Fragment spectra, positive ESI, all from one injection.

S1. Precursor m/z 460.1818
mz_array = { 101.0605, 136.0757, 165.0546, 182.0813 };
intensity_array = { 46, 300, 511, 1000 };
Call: Ion formula C20H30NO11+; adduct and structure open. Eluted at 116 s.
Peak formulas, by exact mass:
m/z 101.0605 C5H9O2+
m/z 136.0757 C8H10NO+
m/z 165.0546 C9H9O3+
m/z 182.0813 C9H12NO3+

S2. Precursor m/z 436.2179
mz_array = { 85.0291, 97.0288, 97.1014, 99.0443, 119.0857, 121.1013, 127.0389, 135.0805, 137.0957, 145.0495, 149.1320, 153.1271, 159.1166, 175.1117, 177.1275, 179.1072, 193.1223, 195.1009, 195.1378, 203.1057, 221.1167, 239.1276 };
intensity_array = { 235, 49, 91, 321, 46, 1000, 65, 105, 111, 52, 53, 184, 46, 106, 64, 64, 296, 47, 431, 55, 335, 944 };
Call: C19H34NO10+; most likely C19H30O10 as [M+NH4]+. No structure assigned. Eluted at 201 s.
Peak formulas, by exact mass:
m/z 85.0291 C4H5O2+
m/z 97.0288 C5H5O2+
m/z 97.1014 C7H13+
m/z 99.0443 C5H7O2+
m/z 119.0857 C9H11+
m/z 121.1013 C9H13+
m/z 127.0389 C6H7O3+
m/z 135.0805 C9H11O+
m/z 137.0957 C9H13O+
m/z 145.0495 C6H9O4+
m/z 149.1320 C11H17+
m/z 153.1271 C10H17O+
m/z 159.1166 C12H15+
m/z 175.1117 C12H15O+
m/z 177.1275 C12H17O+
m/z 179.1072 C11H15O2+
m/z 193.1223 C12H17O2+
m/z 195.1009 C11H15O3+
m/z 195.1378 C12H19O2+
m/z 221.1167 C13H17O3+
m/z 239.1276 C13H19O4+

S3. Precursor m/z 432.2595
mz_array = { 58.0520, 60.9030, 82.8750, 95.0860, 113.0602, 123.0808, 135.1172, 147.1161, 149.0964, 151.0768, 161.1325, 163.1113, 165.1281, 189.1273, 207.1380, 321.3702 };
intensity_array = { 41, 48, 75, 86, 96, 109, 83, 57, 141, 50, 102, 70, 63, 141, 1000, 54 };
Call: C21H38NO8+; most likely C21H34O8 as [M+NH4]+. No structure assigned. Eluted at 237 s.
Peak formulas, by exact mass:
m/z 95.0860 C7H11+
m/z 113.0602 C6H9O2+
m/z 123.0808 C8H11O+
m/z 135.1172 C10H15+
m/z 147.1161 C11H15+
m/z 149.0964 C10H13O+
m/z 161.1325 C12H17+
m/z 163.1113 C11H15O+
m/z 165.1281 C11H17O+
m/z 189.1273 C13H17O+
m/z 207.1380 C13H19O2+

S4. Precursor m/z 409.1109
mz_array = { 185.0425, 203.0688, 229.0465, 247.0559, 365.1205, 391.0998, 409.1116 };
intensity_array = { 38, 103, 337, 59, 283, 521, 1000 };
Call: Ion formula C17H22NaO10+; adduct and structure open. Eluted at 239 s.
Peak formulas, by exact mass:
m/z 185.0425 C6H10NaO5+
m/z 203.0688 C10H12NaO3+
m/z 229.0465 C11H10NaO4+
m/z 365.1205 C16H22NaO8+ loss of CO2
m/z 391.0998 C17H20NaO9+ loss of H2O
m/z 409.1116 C17H22NaO10+ (precursor)

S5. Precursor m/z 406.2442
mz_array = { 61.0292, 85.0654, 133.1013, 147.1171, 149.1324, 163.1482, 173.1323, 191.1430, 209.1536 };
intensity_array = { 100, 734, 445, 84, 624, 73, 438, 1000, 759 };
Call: C19H36NO8+; most likely C19H32O8 as [M+NH4]+. No structure assigned. Class: Prenol lipids. Eluted at 247 s.
Peak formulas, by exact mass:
m/z 61.0292 C2H5O2+
m/z 85.0654 C5H9O+
m/z 133.1013 C10H13+
m/z 147.1171 C11H15+
m/z 149.1324 C11H17+
m/z 163.1482 C12H19+
m/z 173.1323 C13H17+
m/z 191.1430 C13H19O+
m/z 209.1536 C13H21O2+

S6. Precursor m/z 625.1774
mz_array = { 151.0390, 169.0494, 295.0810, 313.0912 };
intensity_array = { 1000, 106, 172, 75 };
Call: Ion formula C28H33O16+; adduct and structure open. Eluted at 258 s.
Peak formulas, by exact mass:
m/z 151.0390 C8H7O3+
m/z 169.0494 C8H9O4+
m/z 295.0810 C14H15O7+
m/z 313.0912 C14H17O8+

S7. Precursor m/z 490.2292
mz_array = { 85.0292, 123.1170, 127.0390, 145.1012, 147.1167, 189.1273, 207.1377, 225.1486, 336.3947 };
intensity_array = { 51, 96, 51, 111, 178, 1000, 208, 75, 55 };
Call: C22H36NO11+; most likely C22H32O11 as [M+NH4]+. No structure assigned. Eluted at 261 s.
Peak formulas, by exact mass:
m/z 85.0292 C4H5O2+
m/z 123.1170 C9H15+
m/z 127.0390 C6H7O3+
m/z 145.1012 C11H13+
m/z 147.1167 C11H15+
m/z 189.1273 C13H17O+
m/z 207.1377 C13H19O2+
m/z 225.1486 C13H21O3+

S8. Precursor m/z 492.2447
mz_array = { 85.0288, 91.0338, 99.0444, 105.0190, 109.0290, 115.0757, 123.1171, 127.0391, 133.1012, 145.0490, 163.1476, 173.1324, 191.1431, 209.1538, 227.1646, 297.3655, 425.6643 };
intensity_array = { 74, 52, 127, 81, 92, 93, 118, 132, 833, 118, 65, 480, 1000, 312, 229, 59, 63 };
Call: C22H38NO11+; most likely C22H34O11 as [M+NH4]+. No structure assigned. Eluted at 263 s.
Peak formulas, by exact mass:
m/z 85.0288 C4H5O2+
m/z 99.0444 C5H7O2+
m/z 105.0190 C3H5O4+
m/z 109.0290 C6H5O2+
m/z 115.0757 C6H11O2+
m/z 123.1171 C9H15+
m/z 127.0391 C6H7O3+
m/z 133.1012 C10H13+
m/z 145.0490 C6H9O4+
m/z 163.1476 C12H19+
m/z 173.1324 C13H17+
m/z 191.1431 C13H19O+
m/z 209.1538 C13H21O2+
m/z 227.1646 C13H23O3+

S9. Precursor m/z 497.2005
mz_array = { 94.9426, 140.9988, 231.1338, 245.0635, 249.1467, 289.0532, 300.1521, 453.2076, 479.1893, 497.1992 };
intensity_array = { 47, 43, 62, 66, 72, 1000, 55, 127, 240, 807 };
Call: C22H34NaO11+; most likely C22H34O11 as [M+Na]+. No structure assigned. Eluted at 264 s.
Peak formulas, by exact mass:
m/z 245.0635 C8H14NaO7+
m/z 249.1467 C13H22NaO3+
m/z 289.0532 C9H14NaO9+
m/z 453.2076 C21H34NaO9+ loss of CO2
m/z 479.1893 C22H32NaO10+ loss of H2O
m/z 497.1992 C22H34NaO11+ (precursor)

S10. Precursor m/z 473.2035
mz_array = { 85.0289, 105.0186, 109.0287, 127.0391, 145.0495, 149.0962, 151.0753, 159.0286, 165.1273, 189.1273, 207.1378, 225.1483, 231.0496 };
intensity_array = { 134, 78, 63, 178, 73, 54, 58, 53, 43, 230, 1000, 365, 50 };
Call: Ion formula C22H33O11+; adduct and structure open. Eluted at 286 s.
Peak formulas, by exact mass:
m/z 85.0289 C4H5O2+
m/z 105.0186 C3H5O4+
m/z 109.0287 C6H5O2+
m/z 127.0391 C6H7O3+
m/z 145.0495 C6H9O4+
m/z 149.0962 C10H13O+
m/z 151.0753 C9H11O2+
m/z 159.0286 C6H7O5+
m/z 165.1273 C11H17O+
m/z 189.1273 C13H17O+
m/z 207.1378 C13H19O2+
m/z 225.1483 C13H21O3+
m/z 231.0496 C9H11O7+

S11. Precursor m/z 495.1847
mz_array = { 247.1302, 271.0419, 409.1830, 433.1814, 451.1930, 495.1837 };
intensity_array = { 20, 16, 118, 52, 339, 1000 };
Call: C22H32NaO11+; most likely C22H32O11 as [M+Na]+. No structure assigned. Eluted at 286 s.
Peak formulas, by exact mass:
m/z 247.1302 C13H20NaO3+
m/z 271.0419 C9H12NaO8+
m/z 409.1830 C19H30NaO8+ loss of C3H2O3
m/z 433.1814 C21H30NaO8+ loss of CH2O3
m/z 451.1930 C21H32NaO9+ loss of CO2
m/z 495.1837 C22H32NaO11+ (precursor)

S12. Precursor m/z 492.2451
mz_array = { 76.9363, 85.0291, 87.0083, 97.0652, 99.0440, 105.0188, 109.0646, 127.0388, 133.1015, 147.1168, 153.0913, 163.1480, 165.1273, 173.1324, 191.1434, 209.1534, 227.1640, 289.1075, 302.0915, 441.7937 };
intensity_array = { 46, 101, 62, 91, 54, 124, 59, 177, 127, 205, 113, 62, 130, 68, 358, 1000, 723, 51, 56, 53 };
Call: C22H38NO11+; most likely C22H34O11 as [M+NH4]+. No structure assigned. Eluted at 286 s.
Peak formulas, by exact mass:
m/z 85.0291 C4H5O2+
m/z 87.0083 C3H3O3+
m/z 97.0652 C6H9O+
m/z 99.0440 C5H7O2+
m/z 105.0188 C3H5O4+
m/z 109.0646 C7H9O+
m/z 127.0388 C6H7O3+
m/z 133.1015 C10H13+
m/z 147.1168 C11H15+
m/z 153.0913 C9H13O2+
m/z 163.1480 C12H19+
m/z 165.1273 C11H17O+
m/z 173.1324 C13H17+
m/z 191.1434 C13H19O+
m/z 209.1534 C13H21O2+
m/z 227.1640 C13H23O3+

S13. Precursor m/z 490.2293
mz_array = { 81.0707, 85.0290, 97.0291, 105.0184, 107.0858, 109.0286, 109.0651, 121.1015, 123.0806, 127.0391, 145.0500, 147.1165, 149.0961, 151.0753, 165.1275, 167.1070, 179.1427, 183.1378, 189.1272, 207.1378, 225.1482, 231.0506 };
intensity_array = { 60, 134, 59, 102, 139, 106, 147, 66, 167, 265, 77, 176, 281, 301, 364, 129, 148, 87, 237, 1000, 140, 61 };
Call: C22H36NO11+; most likely C22H32O11 as [M+NH4]+. No structure assigned. Eluted at 288 s.
Peak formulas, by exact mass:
m/z 81.0707 C6H9+
m/z 85.0290 C4H5O2+
m/z 97.0291 C5H5O2+
m/z 105.0184 C3H5O4+
m/z 107.0858 C8H11+
m/z 109.0286 C6H5O2+
m/z 109.0651 C7H9O+
m/z 121.1015 C9H13+
m/z 123.0806 C8H11O+
m/z 127.0391 C6H7O3+
m/z 145.0500 C6H9O4+
m/z 147.1165 C11H15+
m/z 149.0961 C10H13O+
m/z 151.0753 C9H11O2+
m/z 165.1275 C11H17O+
m/z 167.1070 C10H15O2+
m/z 179.1427 C12H19O+
m/z 183.1378 C11H19O2+
m/z 189.1272 C13H17O+
m/z 207.1378 C13H19O2+
m/z 225.1482 C13H21O3+
m/z 231.0506 C9H11O7+

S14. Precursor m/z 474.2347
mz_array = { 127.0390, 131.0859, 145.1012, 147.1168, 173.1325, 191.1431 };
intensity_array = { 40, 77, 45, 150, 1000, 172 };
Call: C22H36NO10+; most likely C22H32O10 as [M+NH4]+. No structure assigned. Eluted at 298 s.
Peak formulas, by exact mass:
m/z 127.0390 C6H7O3+
m/z 131.0859 C10H11+
m/z 145.1012 C11H13+
m/z 147.1168 C11H15+
m/z 173.1325 C13H17+
m/z 191.1431 C13H19O+

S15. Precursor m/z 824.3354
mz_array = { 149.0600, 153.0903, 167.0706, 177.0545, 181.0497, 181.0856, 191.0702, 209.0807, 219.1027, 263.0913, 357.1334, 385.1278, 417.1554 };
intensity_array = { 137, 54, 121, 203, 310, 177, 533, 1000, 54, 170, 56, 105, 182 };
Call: C39H54NO18+; most likely C39H50O18 as [M+NH4]+. No structure assigned. Class: Lignan glycosides. Eluted at 301 s.
Ranked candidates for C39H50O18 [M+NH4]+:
COc1cc(C2OCC3C(c4cc(OC)c(OC(CO)C(O)c5cc(OC)c(OC6OC(CO)C(O)C(O)C6O)c(OC)c5)c(OC)c4)OCC23)cc(OC)c1O 0.09
COc1cc(C(O)C(CO)Oc2c(OC)cc(C3OCC4C(c5cc(OC)c(OC6OC(CO)C(O)C(O)C6O)c(OC)c5)OCC34)cc2OC)cc(OC)c1O 0.07
other 0.84
Peak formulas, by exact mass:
m/z 149.0600 C9H9O2+
m/z 153.0903 C9H13O2+
m/z 167.0706 C9H11O3+
m/z 177.0545 C10H9O3+
m/z 181.0497 C9H9O4+
m/z 181.0856 C10H13O3+
m/z 191.0702 C11H11O3+
m/z 209.0807 C11H13O4+
m/z 219.1027 C13H15O3+
m/z 263.0913 C14H15O5+
m/z 357.1334 C20H21O6+
m/z 385.1278 C21H21O7+
m/z 417.1554 C22H25O8+

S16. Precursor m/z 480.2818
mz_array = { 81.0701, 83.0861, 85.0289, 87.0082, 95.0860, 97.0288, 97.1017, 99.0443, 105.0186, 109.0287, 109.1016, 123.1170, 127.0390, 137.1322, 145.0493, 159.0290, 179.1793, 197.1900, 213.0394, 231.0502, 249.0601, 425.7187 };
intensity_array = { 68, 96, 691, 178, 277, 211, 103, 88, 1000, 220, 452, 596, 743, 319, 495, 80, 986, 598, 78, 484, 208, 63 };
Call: C22H42NO10+; most likely C22H38O10 as [M+NH4]+. No structure assigned. Eluted at 303 s.
Peak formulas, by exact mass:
m/z 81.0701 C6H9+
m/z 83.0861 C6H11+
m/z 85.0289 C4H5O2+
m/z 87.0082 C3H3O3+
m/z 95.0860 C7H11+
m/z 97.0288 C5H5O2+
m/z 97.1017 C7H13+
m/z 99.0443 C5H7O2+
m/z 105.0186 C3H5O4+
m/z 109.0287 C6H5O2+
m/z 109.1016 C8H13+
m/z 123.1170 C9H15+
m/z 127.0390 C6H7O3+
m/z 137.1322 C10H17+
m/z 145.0493 C6H9O4+
m/z 159.0290 C6H7O5+
m/z 179.1793 C13H23+
m/z 197.1900 C13H25O+
m/z 213.0394 C9H9O6+
m/z 231.0502 C9H11O7+
m/z 249.0601 C9H13O8+

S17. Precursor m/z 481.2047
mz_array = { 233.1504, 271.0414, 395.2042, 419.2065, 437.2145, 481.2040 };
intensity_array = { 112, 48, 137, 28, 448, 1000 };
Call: C22H34NaO10+; most likely C22H34O10 as [M+Na]+. No structure assigned. Eluted at 313 s.
Ranked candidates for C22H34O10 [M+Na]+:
CC1=CC(=O)CC(C)(C)C1CCC(C)OC1OC(COC(=O)CC(=O)O)C(O)C(O)C1O 0.35
other 0.65
Peak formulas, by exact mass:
m/z 233.1504 C13H22NaO2+
m/z 271.0414 C9H12NaO8+
m/z 395.2042 C19H32NaO7+ loss of C3H2O3
m/z 419.2065 C21H32NaO7+ loss of CH2O3
m/z 437.2145 C21H34NaO8+ loss of CO2
m/z 481.2040 C22H34NaO10+ (precursor)

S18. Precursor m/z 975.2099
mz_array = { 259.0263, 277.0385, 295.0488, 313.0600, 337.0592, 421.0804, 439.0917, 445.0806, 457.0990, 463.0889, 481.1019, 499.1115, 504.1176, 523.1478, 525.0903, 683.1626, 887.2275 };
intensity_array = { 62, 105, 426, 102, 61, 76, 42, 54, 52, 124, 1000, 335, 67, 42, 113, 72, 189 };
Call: Unknown. Eluted at 313 s.

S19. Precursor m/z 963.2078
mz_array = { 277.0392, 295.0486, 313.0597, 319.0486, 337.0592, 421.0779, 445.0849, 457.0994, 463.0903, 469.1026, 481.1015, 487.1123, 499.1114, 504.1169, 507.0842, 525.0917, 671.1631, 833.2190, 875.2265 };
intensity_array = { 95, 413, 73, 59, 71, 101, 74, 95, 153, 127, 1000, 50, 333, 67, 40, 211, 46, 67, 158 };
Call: No annotation. Eluted at 314 s.

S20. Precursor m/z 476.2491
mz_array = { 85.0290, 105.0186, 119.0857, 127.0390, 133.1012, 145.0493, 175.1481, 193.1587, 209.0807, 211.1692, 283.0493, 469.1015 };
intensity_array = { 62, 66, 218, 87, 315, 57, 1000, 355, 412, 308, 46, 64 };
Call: C22H38NO10+; most likely C22H34O10 as [M+NH4]+. No structure assigned. Eluted at 315 s.
Ranked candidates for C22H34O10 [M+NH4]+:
CC1=CC(=O)CC(C)(C)C1CCC(C)OC1OC(COC(=O)CC(=O)O)C(O)C(O)C1O 0.38
CC(=O)CCC1=C(C)CC(OC2OC(COC(=O)CC(=O)O)C(O)C(O)C2O)CC1(C)C (in silico) 0.04
other 0.58
Peak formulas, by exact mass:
m/z 85.0290 C4H5O2+
m/z 105.0186 C3H5O4+
m/z 119.0857 C9H11+
m/z 127.0390 C6H7O3+
m/z 133.1012 C10H13+
m/z 145.0493 C6H9O4+
m/z 175.1481 C13H19+
m/z 193.1587 C13H21O+
m/z 209.0807 C11H13O4+
m/z 211.1692 C13H23O2+

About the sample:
Organism: Haworthia cooperi
Mass spectrometer: Orbitrap Fusion
Run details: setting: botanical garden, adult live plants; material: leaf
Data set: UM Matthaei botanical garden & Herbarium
